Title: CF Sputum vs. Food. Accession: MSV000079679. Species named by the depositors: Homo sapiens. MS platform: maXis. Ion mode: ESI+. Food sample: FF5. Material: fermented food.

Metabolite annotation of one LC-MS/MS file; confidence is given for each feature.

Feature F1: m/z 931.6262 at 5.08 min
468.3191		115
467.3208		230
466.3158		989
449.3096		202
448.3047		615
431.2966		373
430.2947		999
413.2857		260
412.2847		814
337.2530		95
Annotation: Ion formula C52H87N2O12+; adduct and structure open. Class: Steroids and steroid derivatives.
Peak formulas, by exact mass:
- 337.2530: C24H33O+
- 412.2847: C26H38NO3+
- 430.2947: C26H40NO4+
- 448.3047: C26H42NO5+
- 466.3158: C26H44NO6+

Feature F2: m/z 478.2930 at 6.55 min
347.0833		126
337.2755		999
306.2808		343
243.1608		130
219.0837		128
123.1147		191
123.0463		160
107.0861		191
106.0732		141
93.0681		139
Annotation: LPE 18:2, C23H44NO7P, [M+H]+; lysophosphatidylethanolamine by its class-specific fragments.
Peak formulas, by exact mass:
- 107.0861: C8H11+
- 306.2808: C20H36NO+
- 337.2755: C21H37O3+

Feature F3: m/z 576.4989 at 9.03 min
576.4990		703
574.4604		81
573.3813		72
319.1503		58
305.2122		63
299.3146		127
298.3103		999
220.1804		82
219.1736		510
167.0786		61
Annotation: Ion formula C36H66NO4+; adduct and structure open.
Peak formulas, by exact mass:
- 298.3103: C19H40NO+
- 305.2122: C19H29O3+
- 576.4990: C36H66NO4+ (precursor)

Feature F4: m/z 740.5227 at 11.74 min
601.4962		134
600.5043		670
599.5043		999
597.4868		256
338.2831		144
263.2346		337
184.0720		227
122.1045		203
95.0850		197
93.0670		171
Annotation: Ion formula C41H75NO8P+; adduct and structure open.
Peak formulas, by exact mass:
- 95.0850: C7H11+
- 599.5043: C39H67O4+
- 601.4962: C35H70O5P+

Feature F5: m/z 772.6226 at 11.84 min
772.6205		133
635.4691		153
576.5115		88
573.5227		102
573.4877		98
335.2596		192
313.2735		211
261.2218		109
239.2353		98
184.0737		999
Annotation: [M+H]+ of PC O-36:2, C44H86NO7P (rule-based lipid annotation).
Peak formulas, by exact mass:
- 184.0737: C5H15NO4P+
- 261.2218: C18H29O+
- 313.2735: C19H37O3+
- 335.2596: C21H35O3+
- 573.5227: C38H69O3+
- 576.5115: C33H71NO4P+
- 772.6205: C44H87NO7P+ (precursor)

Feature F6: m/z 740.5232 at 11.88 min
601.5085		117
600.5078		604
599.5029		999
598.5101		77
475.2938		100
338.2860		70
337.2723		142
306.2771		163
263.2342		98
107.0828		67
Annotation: Level 3: PE 36:4 | C41H74NO8P | [M+H]+.
Peak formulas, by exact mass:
- 338.2860: C24H36N+
- 599.5029: C39H67O4+

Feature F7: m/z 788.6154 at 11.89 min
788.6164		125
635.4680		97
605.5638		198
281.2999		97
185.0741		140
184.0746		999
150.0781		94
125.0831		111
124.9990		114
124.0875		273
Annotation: Fragments are those of a phosphatidylcholine. Mass fits PC 36:1, C44H86NO8P, as [M+H]+.
Peak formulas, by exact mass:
- 124.9990: C2H6O4P+
- 184.0746: C5H15NO4P+
- 635.4680: C34H68O8P+
- 788.6164: C44H87NO8P+ (precursor)

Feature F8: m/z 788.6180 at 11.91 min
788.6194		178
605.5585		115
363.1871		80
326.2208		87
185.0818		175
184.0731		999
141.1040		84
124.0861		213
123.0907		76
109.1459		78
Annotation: PC 36:1, C44H86NO8P, [M+H]+; phosphatidylcholine by its class-specific fragments.
Peak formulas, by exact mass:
- 184.0731: C5H15NO4P+
- 185.0818: C9H13O4+
- 788.6194: C44H87NO8P+ (precursor)
